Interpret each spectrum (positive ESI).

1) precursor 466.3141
119.0843	256	C9H11+
158.0793	510	C7H12NO3+
161.1317	174	C12H17+
185.1308	179	C14H17+
189.1263	170	C13H17O+
199.1454	376	C15H19+
209.1323	304	C16H17+
211.1474	217	C16H19+
212.1220	131
213.1622	278	C16H21+
215.1798	130	C16H23+
223.1425	196
225.1629	212	C17H21+
227.1440	414	C16H19O+
227.1759	256
228.1458	206
243.1723	187	C17H23O+
293.2303	165	C15H33O5+
295.2057	144
295.2339	145
309.2563	135	C23H33+
318.2108	150
319.2437	456
320.2457	147
337.2518	855	C24H33O+
338.2533	213
412.2856	999	C26H38NO3+
413.2863	146
Result: [M+H]+ of C26H43NO6: glycocholic acid, CC(CCC(=O)NCC(=O)O)C1CCC2C3C(O)CC4CC(O)CCC4(C)C3CC(O)C12C, or an isomer much like it. tR 4.7 min.
Structure candidates for C26H43NO6 [M+H]+, most likely first: 16% glycocholic acid, CC(CCC(=O)NCC(=O)O)C1CCC2C3C(O)CC4CC(O)CCC4(C)C3CC(O)C12C; 7% CC(CCC(=O)NCC(=O)O)C1CCC2C3(O)CCC4CC(O)CCC4(C)C3CC(O)C12C; 5% CC(CCC(=O)NCC(=O)O)C1CCC2C3C(O)CC4CC(O)CCC4(C)C3CC(C)C12O; 72% other

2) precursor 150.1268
93.0580	87
94.0639	149	C6H8N+
105.0677	83	C8H9+
106.0061	71
106.0635	86	C7H8N+
107.0702	87
115.0533	57
115.9602	95
119.0711	87
120.0807	222	C8H10N+
121.8824	60
133.0879	71
134.0974	475	C9H12N+
135.1033	999
135.1299	175
135.9849	26
136.1118	83	C9H14N+
142.0976	50
150.1235	146
Result: The ion is C10H16N+. tR 3.2 min.

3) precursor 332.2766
97.1018	67	C7H13+
110.0601	305	C6H8NO+
112.0788	44
121.1004	74	C9H13+
124.0738	44	C7H10NO+
128.0686	216	C6H10NO2+
128.0916	45
135.8572	44
146.0793	823	C6H12NO3+
146.1087	61
193.2233	49
196.2038	267	C13H26N+
221.2073	45
223.2317	45
224.2390	69	C15H30N+
248.2338	346	C17H30N+
250.2519	128	C17H32N+
252.2308	330	C16H30NO+
253.2388	67
260.2333	117
278.2486	441	C18H32NO+
279.2476	93
296.2564	470	C18H34NO2+
314.2671	999	C18H36NO3+
315.2698	257
316.1756	67
316.2668	92
332.2758	719	C18H38NO4+ (precursor)
Result: C18H38NO4+; most likely C18H37NO4 as [M+H]+. No structure assigned. tR 4.8 min.
Structure candidates for C18H37NO4 [M+H]+, most likely first: 15% batzellaside A, CCCCCCCCCCC(O)CC1CC(O)C(O)C(CO)N1; 12% 1-dodecyl-2-(hydroxymethyl)piperidine-3,4,5-triol, CCCCCCCCCCCCN1CC(O)C(O)C(O)C1CO; 4% CCCCCCCCCCCCC(O)C1NC(CO)C(O)C1O; 69% other

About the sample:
Organism listed for the study: Scleractinia
Acquired on: maXis
Preparation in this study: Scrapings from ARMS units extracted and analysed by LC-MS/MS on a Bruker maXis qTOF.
This injection: material: ARMS unit scrapings; method: maXis qTOF LC-MS; setting: coral reef with pH gradient, Papua New Guinea
Data set: Papua New Guinea pH gradient ARMS
Tags: marine, coral, ARMS
Accession: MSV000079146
